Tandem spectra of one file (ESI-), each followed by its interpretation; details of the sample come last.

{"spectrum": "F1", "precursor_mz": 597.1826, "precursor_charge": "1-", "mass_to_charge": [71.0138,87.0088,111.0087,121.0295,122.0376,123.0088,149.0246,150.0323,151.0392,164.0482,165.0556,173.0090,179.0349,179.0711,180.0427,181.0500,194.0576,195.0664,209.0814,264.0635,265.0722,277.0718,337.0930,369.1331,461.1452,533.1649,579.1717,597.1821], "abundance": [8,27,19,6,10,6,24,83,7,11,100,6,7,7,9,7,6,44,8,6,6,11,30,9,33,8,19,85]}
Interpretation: Composition C27H33O15-; not identified further. (p = 0.95). CE 27.5.
Peak formulas, by exact mass: 597.1821 C27H33O15- precursor | 461.1452 C23H25O10- (C4H8O5 lost) | 337.0930 C16H17O8- | 277.0718 C14H13O6- | 265.0722 C13H13O6- | 195.0664 C10H11O4- | 179.0711 C10H11O3- | 179.0349 C9H7O4- | 173.0090 C6H5O6- | 165.0556 C9H9O3- | 164.0482 C9H8O3-• | 150.0323 C8H6O3-• | 149.0246 C8H5O3- | 121.0295 C7H5O2- | 111.0087 C5H3O3- | 87.0088 C3H3O3- | 71.0138 C3H3O2-

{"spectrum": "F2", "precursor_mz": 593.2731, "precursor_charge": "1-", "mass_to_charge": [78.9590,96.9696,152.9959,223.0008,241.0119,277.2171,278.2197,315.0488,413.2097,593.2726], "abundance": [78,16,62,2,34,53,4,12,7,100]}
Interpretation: Lipid: LPI 18:3 (C27H47O12P, [M-H]-). CE 27.5.
Peak formulas, by exact mass: 593.2726 C27H46O12P- precursor | 315.0488 C9H16O10P- | 277.2171 C18H29O2- | 241.0119 C6H10O8P- | 152.9959 C3H6O5P- | 96.9696 H2O4P- | 78.9590 O3P-

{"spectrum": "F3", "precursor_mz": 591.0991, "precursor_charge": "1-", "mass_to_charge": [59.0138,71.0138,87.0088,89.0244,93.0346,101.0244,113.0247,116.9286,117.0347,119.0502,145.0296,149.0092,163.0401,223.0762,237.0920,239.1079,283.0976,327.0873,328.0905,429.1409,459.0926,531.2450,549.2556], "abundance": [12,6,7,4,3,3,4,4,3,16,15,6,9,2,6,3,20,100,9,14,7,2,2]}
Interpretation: C26H23O16-; most likely C26H24O16 as [M-H]-. No structure assigned. (p = 0.97). CE 27.5.
Candidates for C26H24O16 [M-H]-, with the chance of each: O=C(O)C(O)C(OC(=O)C1C(c2ccc(O)cc2)C(C(=O)OC(C(=O)O)C(O)C(=O)O)C1c1ccc(O)cc1)C(=O)O (in silico), p=18% | none of these, p=82%
Peak formulas, by exact mass: 327.0873 C18H15O6- | 283.0976 C17H15O4- | 237.0920 C16H13O2- | 163.0401 C9H7O3- | 149.0092 C4H5O6- | 145.0296 C9H5O2- | 119.0502 C8H7O- | 113.0247 C5H5O3- | 89.0244 C3H5O3- | 87.0088 C3H3O3- | 71.0138 C3H3O2- | 59.0138 C2H3O2-

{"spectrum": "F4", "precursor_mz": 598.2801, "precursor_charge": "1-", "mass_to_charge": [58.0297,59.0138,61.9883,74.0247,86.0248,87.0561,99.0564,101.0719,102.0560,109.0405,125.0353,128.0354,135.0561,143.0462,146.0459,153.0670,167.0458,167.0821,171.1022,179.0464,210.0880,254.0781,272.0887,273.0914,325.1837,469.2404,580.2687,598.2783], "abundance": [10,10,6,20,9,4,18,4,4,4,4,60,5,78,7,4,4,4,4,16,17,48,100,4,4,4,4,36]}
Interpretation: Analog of 14,15-LTC4 (LMFA03020031) (CCCCCC(O)C(C=CC=CC=CCC=CCCCC(=O)O)SCC(N=C(O)CCC(N)C(=O)O)C(O)=NCC(=O)O); mass difference -26.0157, -C2H2. Formula C28H45N3O9S, [M-H]-. Most simply C2H2 fewer, position undetermined. Treat the relationship as a lead only. CE 27.5.
Peak formulas, by exact mass: 598.2783 C28H44N3O9S- precursor | 469.2404 C23H37N2O6S- (C5H7NO3 lost) | 179.0464 C8H7N2O3- | 167.0821 C8H11N2O2- | 167.0458 C7H7N2O3- | 153.0670 C7H9N2O2- | 146.0459 C5H8NO4- | 143.0462 C5H7N2O3- | 135.0561 C7H7N2O- | 128.0354 C5H6NO3- | 125.0353 C5H5N2O2- | 109.0405 C5H5N2O- | 102.0560 C4H8NO2- | 101.0719 C4H9N2O- | 99.0564 C4H7N2O- | 87.0561 C3H7N2O- | 86.0248 C3H4NO2- | 74.0247 C2H4NO2- | 58.0297 C2H4NO-

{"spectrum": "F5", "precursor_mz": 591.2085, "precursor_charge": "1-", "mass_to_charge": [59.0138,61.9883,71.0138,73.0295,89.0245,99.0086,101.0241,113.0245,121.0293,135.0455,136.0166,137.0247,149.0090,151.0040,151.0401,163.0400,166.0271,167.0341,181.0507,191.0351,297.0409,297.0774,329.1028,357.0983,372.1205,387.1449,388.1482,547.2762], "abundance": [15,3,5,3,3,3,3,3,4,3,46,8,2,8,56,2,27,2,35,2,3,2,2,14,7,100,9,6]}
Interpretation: C29H35O13-; most likely C29H36O13 as [M-H]-. No structure assigned. Likely class: Lignan glycosides. (p = 0.99). CE 27.5.
Peak formulas, by exact mass: 387.1449 C21H23O7- | 357.0983 C19H17O7- | 181.0507 C9H9O4- | 166.0271 C8H6O4-• | 151.0401 C8H7O3- | 137.0247 C7H5O3- | 136.0166 C7H4O3-• | 71.0138 C3H3O2- | 59.0138 C2H3O2-

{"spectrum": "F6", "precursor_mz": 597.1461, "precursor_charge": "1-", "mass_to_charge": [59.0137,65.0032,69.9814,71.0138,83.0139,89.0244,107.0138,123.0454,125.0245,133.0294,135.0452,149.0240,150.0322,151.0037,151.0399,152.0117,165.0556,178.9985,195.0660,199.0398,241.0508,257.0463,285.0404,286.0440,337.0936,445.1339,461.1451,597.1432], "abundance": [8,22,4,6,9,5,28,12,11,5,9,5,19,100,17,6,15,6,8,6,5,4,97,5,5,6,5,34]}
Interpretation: C26H29O16-; most likely C26H30O16 as [M-H]-. No structure assigned. (p = 0.98). CE 27.5.
Peak formulas, by exact mass: 597.1432 C26H29O16- precursor | 337.0936 C16H17O8- | 285.0404 C15H9O6- | 257.0463 C14H9O5- | 241.0508 C14H9O4- | 199.0398 C12H7O3- | 195.0660 C10H11O4- | 165.0556 C9H9O3- | 151.0399 C8H7O3- | 150.0322 C8H6O3-• | 149.0240 C8H5O3- | 135.0452 C8H7O2- | 133.0294 C8H5O2- | 125.0245 C6H5O3- | 123.0454 C7H7O2- | 89.0244 C3H5O3- | 83.0139 C4H3O2- | 71.0138 C3H3O2- | 65.0032 C4HO- | 59.0137 C2H3O2-

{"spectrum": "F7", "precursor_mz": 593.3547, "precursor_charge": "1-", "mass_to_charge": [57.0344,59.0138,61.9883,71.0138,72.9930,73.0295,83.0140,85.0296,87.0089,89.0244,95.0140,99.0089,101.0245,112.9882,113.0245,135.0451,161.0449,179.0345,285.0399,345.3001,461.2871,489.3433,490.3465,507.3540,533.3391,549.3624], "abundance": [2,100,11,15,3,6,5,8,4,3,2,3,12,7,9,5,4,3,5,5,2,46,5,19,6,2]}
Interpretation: Composition C29H53O12-; not identified further. (p = 0.96). CE 27.5.
Peak formulas, by exact mass: 507.3540 C26H51O9- (C3H2O3 lost) | 489.3433 C26H49O8- (C3H4O4 lost) | 135.0451 C8H7O2- | 113.0245 C5H5O3- | 112.9882 C4HO4- | 101.0245 C4H5O3- | 87.0089 C3H3O3- | 85.0296 C4H5O2- | 83.0140 C4H3O2- | 73.0295 C3H5O2- | 71.0138 C3H3O2- | 59.0138 C2H3O2-

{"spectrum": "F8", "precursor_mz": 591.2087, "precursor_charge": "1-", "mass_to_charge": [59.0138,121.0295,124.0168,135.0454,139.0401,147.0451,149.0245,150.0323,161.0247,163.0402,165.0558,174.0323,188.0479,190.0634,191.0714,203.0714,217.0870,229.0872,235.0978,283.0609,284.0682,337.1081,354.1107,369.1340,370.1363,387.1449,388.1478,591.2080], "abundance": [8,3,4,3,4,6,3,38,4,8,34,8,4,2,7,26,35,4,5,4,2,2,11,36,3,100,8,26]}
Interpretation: C29H35O13-; most likely C29H36O13 as [M-H]-. No structure assigned. (p = 0.99). CE 27.5.
Peak formulas, by exact mass: 591.2080 C29H35O13- precursor | 387.1449 C21H23O7- | 235.0978 C13H15O4- | 217.0870 C13H13O3- | 203.0714 C12H11O3- | 191.0714 C11H11O3- | 165.0558 C9H9O3- | 163.0402 C9H7O3- | 161.0247 C9H5O3- | 150.0323 C8H6O3-• | 147.0451 C9H7O2- | 139.0401 C7H7O3- | 59.0138 C2H3O2-

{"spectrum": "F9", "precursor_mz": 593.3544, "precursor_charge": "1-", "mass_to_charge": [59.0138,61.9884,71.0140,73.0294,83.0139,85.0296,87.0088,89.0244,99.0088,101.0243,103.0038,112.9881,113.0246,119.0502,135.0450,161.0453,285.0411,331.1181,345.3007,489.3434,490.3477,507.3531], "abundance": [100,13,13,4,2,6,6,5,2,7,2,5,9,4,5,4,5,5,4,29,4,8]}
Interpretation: Composition C29H53O12-; not identified further. (p = 0.96). CE 27.5.
Peak formulas, by exact mass: 489.3434 C26H49O8- (C3H4O4 lost) | 135.0450 C8H7O2- | 113.0246 C5H5O3- | 112.9881 C4HO4- | 101.0243 C4H5O3- | 89.0244 C3H5O3- | 87.0088 C3H3O3- | 85.0296 C4H5O2- | 71.0140 C3H3O2- | 59.0138 C2H3O2-

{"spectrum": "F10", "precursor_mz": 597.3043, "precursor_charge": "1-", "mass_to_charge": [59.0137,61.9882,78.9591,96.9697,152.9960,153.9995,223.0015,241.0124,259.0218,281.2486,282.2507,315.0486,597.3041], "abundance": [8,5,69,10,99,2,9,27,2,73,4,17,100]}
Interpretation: Lipid: LPI 18:1 (C27H51O12P, [M-H]-). CE 27.5.
Peak formulas, by exact mass: 597.3041 C27H50O12P- precursor | 315.0486 C9H16O10P- | 281.2486 C18H33O2- | 241.0124 C6H10O8P- | 223.0015 C6H8O7P- | 152.9960 C3H6O5P- | 96.9697 H2O4P- | 78.9591 O3P- | 59.0137 C2H3O2-

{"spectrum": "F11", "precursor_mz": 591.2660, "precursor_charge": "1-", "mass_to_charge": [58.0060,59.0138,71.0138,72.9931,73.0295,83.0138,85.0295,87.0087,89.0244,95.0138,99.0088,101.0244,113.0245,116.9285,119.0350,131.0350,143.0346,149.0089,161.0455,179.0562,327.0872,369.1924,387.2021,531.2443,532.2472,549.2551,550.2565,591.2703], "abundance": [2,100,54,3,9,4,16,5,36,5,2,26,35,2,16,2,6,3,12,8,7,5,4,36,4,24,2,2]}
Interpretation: Composition C27H43O14-; not identified further. (p = 1.00). CE 27.5.
Peak formulas, by exact mass: 591.2703 C27H43O14- precursor | 369.1924 C19H29O7- | 179.0562 C6H11O6- | 161.0455 C6H9O5- | 143.0346 C6H7O4- | 119.0350 C4H7O4- | 113.0245 C5H5O3- | 101.0244 C4H5O3- | 95.0138 C5H3O2- | 89.0244 C3H5O3- | 87.0087 C3H3O3- | 85.0295 C4H5O2- | 83.0138 C4H3O2- | 73.0295 C3H5O2- | 71.0138 C3H3O2- | 59.0138 C2H3O2-

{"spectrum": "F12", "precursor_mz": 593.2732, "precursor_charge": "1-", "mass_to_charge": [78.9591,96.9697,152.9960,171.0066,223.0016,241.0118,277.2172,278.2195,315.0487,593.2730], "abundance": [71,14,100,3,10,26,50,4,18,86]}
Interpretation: Fragments are those of a lysophosphatidylinositol. Mass fits LPI 18:3, C27H47O12P, as [M-H]-. CE 27.5.
Peak formulas, by exact mass: 593.2730 C27H46O12P- precursor | 315.0487 C9H16O10P- | 277.2172 C18H29O2- | 241.0118 C6H10O8P- | 223.0016 C6H8O7P- | 152.9960 C3H6O5P- | 96.9697 H2O4P- | 78.9591 O3P-

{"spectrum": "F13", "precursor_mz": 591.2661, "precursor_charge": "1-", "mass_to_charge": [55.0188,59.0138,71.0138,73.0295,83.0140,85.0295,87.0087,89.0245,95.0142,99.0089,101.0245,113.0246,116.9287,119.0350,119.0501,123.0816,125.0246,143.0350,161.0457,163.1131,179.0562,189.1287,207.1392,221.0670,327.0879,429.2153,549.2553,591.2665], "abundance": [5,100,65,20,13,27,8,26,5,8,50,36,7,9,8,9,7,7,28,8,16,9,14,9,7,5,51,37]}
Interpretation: C27H43O14-; most likely C27H44O14 as [M-H]-. No structure assigned. (p = 0.95). CE 27.5.
Peak formulas, by exact mass: 591.2665 C27H43O14- precursor | 549.2553 C25H41O13- (C2H2O lost) | 429.2153 C21H33O9- (C6H10O5 lost) | 221.0670 C8H13O7- | 207.1392 C13H19O2- | 189.1287 C13H17O- | 179.0562 C6H11O6- | 163.1131 C11H15O- | 161.0457 C6H9O5- | 143.0350 C6H7O4- | 125.0246 C6H5O3- | 123.0816 C8H11O- | 119.0501 C8H7O- | 119.0350 C4H7O4- | 113.0246 C5H5O3- | 101.0245 C4H5O3- | 99.0089 C4H3O3- | 95.0142 C5H3O2- | 89.0245 C3H5O3- | 87.0087 C3H3O3- | 85.0295 C4H5O2- | 83.0140 C4H3O2- | 73.0295 C3H5O2- | 71.0138 C3H3O2- | 59.0138 C2H3O2- | 55.0188 C3H3O-

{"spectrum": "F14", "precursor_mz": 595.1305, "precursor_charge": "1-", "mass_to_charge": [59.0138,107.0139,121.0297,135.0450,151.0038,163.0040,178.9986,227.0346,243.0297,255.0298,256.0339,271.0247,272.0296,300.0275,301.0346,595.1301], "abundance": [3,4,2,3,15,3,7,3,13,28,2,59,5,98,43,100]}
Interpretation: C26H27O16-; most likely C26H28O16 as [M-H]-. No structure assigned. Likely class: Flavonoids. (p = 0.98). CE 27.5.
Candidates for C26H28O16 [M-H]-, with the chance of each: Quercetin 3-sambubioside, O=c1c(OC2OC(CO)C(O)C(O)C2OC2OCC(O)C(O)C2O)c(-c2ccc(O)c(O)c2)oc2cc(O)cc(O)c12, p=20% | O=c1c(OC2OC(CO)C(O)C(O)C2OC2OC(CO)C(O)C2O)c(-c2ccc(O)c(O)c2)oc2cc(O)cc(O)c12, p=10% | O=c1c(OC2OC(CO)C(O)C2OC2OC(CO)C(O)C(O)C2O)c(-c2ccc(O)c(O)c2)oc2cc(O)cc(O)c12, p=4% | none of these, p=66%
Peak formulas, by exact mass: 595.1301 C26H27O16- precursor | 300.0275 C15H8O7-• | 243.0297 C13H7O5-

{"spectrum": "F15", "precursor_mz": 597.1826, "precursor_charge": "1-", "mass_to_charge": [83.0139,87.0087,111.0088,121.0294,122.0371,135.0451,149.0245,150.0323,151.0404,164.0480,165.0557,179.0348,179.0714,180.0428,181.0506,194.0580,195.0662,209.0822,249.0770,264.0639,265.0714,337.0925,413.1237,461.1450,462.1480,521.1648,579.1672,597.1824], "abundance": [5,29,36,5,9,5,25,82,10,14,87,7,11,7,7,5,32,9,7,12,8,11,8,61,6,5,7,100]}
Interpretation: Composition C27H33O15-; not identified further. (p = 0.95). CE 27.5.
Peak formulas, by exact mass: 597.1824 C27H33O15- precursor | 264.0639 C13H12O6-• | 249.0770 C13H13O5- | 209.0822 C11H13O4- | 195.0662 C10H11O4- | 181.0506 C9H9O4- | 179.0714 C10H11O3- | 179.0348 C9H7O4- | 165.0557 C9H9O3- | 164.0480 C9H8O3-• | 151.0404 C8H7O3- | 150.0323 C8H6O3-• | 149.0245 C8H5O3- | 135.0451 C8H7O2- | 122.0371 C7H6O2-• | 121.0294 C7H5O2- | 111.0088 C5H3O3- | 87.0087 C3H3O3- | 83.0139 C4H3O2-

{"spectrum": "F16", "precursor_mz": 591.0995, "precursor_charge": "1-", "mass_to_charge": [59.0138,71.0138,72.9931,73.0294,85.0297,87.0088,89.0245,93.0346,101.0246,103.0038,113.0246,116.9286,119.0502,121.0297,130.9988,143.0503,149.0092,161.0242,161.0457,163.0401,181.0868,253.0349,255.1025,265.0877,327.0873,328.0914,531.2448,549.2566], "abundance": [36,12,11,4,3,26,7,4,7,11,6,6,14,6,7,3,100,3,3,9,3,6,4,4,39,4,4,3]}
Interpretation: C26H23O16-; most likely C26H24O16 as [M-H]-. No structure assigned. (p = 0.97). CE 27.5.
Candidates for C26H24O16 [M-H]-, with the chance of each: O=C(O)C(O)C(OC(=O)C1C(c2ccc(O)cc2)C(C(=O)OC(C(=O)O)C(O)C(=O)O)C1c1ccc(O)cc1)C(=O)O (in silico), p=18% | none of these, p=82%
Peak formulas, by exact mass: 327.0873 C18H15O6- | 163.0401 C9H7O3- | 149.0092 C4H5O6- | 130.9988 C4H3O5- | 121.0297 C7H5O2- | 119.0502 C8H7O- | 113.0246 C5H5O3- | 103.0038 C3H3O4- | 101.0246 C4H5O3- | 93.0346 C6H5O- | 89.0245 C3H5O3- | 87.0088 C3H3O3- | 72.9931 C2HO3- | 71.0138 C3H3O2- | 59.0138 C2H3O2-

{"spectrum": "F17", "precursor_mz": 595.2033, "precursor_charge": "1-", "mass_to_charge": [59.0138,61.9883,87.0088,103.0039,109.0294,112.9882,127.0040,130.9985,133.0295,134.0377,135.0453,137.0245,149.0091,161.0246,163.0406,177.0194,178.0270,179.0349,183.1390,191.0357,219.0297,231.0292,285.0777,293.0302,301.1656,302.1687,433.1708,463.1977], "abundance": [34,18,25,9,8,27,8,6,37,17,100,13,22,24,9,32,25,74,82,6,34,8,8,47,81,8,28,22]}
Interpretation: Composition C28H35O14-; not identified further. (p = 0.90). CE 27.5.
Peak formulas, by exact mass: 463.1977 C24H31O9- (C4H4O5 lost) | 301.1656 C15H25O6- | 293.0302 C13H9O8- | 285.0777 C16H13O5- | 219.0297 C11H7O5- | 191.0357 C10H7O4- | 183.1390 C11H19O2- | 179.0349 C9H7O4- | 178.0270 C9H6O4-• | 177.0194 C9H5O4- | 163.0406 C9H7O3- | 161.0246 C9H5O3- | 149.0091 C4H5O6- | 137.0245 C7H5O3- | 135.0453 C8H7O2- | 134.0377 C8H6O2-• | 133.0295 C8H5O2- | 130.9985 C4H3O5- | 127.0040 C5H3O4- | 112.9882 C4HO4- | 109.0294 C6H5O2- | 103.0039 C3H3O4- | 87.0088 C3H3O3- | 59.0138 C2H3O2-

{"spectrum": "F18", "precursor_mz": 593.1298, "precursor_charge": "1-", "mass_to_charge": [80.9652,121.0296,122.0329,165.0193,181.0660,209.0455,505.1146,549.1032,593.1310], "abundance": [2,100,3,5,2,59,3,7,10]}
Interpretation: C30H25O13-; most likely C30H26O13 as [M-H]-. No structure assigned. (p = 0.93). CE 27.5.
Candidates for C30H26O13 [M-H]-, with the chance of each: O=C(O)c1ccc(C(=O)OCCOC(=O)c2ccc(C(=O)OCCOC(=O)c3ccc(C(=O)OCCO)cc3)cc2)cc1, p=29% | none of these, p=71%
Peak formulas, by exact mass: 593.1310 C30H25O13- precursor | 209.0455 C10H9O5- | 165.0193 C8H5O4- | 121.0296 C7H5O2-

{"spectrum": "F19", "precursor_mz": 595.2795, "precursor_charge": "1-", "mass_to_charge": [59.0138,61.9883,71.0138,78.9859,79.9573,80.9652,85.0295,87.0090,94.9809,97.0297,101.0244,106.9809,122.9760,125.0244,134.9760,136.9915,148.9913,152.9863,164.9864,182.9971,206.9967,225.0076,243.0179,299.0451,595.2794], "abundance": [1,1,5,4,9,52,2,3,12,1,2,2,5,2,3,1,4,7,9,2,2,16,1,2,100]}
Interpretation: Composition C27H47O12S-; not identified further. Likely class: Glycerolipids. (p = 0.96). CE 27.5.
Peak formulas, by exact mass: 595.2794 C27H47O12S- precursor | 225.0076 C6H9O7S- | 206.9967 C6H7O6S- | 182.9971 C4H7O6S- | 164.9864 C4H5O5S- | 152.9863 C3H5O5S- | 148.9913 C4H5O4S- | 134.9760 C3H3O4S- | 125.0244 C6H5O3- | 122.9760 C2H3O4S- | 106.9809 C2H3O3S- | 101.0244 C4H5O3- | 94.9809 CH3O3S- | 87.0090 C3H3O3- | 80.9652 HO3S- | 78.9859 CH3O2S- | 71.0138 C3H3O2-

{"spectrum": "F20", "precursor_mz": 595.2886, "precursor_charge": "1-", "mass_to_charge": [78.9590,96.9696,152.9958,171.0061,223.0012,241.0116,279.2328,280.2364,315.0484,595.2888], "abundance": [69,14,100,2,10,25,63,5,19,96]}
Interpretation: lysophosphatidylinositol; LPI 18:2; C27H49O12P; [M-H]-. The chain is known only by its carbons and double bonds. CE 27.5.
Peak formulas, by exact mass: 595.2888 C27H48O12P- precursor | 279.2328 C18H31O2- | 241.0116 C6H10O8P- | 223.0012 C6H8O7P- | 152.9958 C3H6O5P- | 96.9696 H2O4P- | 78.9590 O3P-

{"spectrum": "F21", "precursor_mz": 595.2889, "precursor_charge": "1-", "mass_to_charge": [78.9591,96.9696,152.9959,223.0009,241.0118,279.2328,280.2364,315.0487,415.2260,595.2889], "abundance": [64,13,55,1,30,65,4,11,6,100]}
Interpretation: Fragments are those of a lysophosphatidylinositol. Mass fits LPI 18:2, C27H49O12P, as [M-H]-. CE 27.5.
Peak formulas, by exact mass: 595.2889 C27H48O12P- precursor | 415.2260 C21H36O6P- (C6H12O6 lost) | 315.0487 C9H16O10P- | 279.2328 C18H31O2- | 241.0118 C6H10O8P- | 152.9959 C3H6O5P- | 96.9696 H2O4P- | 78.9591 O3P-

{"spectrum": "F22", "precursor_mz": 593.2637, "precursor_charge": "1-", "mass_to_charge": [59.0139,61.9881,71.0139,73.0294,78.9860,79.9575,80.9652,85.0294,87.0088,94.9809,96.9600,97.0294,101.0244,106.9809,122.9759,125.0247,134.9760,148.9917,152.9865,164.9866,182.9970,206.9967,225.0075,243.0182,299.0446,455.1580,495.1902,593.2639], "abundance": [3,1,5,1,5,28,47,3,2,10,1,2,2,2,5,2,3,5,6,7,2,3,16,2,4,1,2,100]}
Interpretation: C27H45O12S-; most likely C27H46O12S as [M-H]-. No structure assigned. (p = 0.96). CE 27.5.
Peak formulas, by exact mass: 593.2639 C27H45O12S- precursor | 299.0446 C9H15O9S- | 243.0182 C6H11O8S- | 225.0075 C6H9O7S- | 206.9967 C6H7O6S- | 182.9970 C4H7O6S- | 164.9866 C4H5O5S- | 152.9865 C3H5O5S- | 148.9917 C4H5O4S- | 134.9760 C3H3O4S- | 125.0247 C6H5O3- | 122.9759 C2H3O4S- | 106.9809 C2H3O3S- | 97.0294 C5H5O2- | 94.9809 CH3O3S- | 87.0088 C3H3O3- | 85.0294 C4H5O2- | 80.9652 HO3S- | 78.9860 CH3O2S- | 71.0139 C3H3O2- | 59.0139 C2H3O2-

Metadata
Organism listed for the study: Pterocarpus macrocarpus
Acquired on: Q Exactive
Dataset: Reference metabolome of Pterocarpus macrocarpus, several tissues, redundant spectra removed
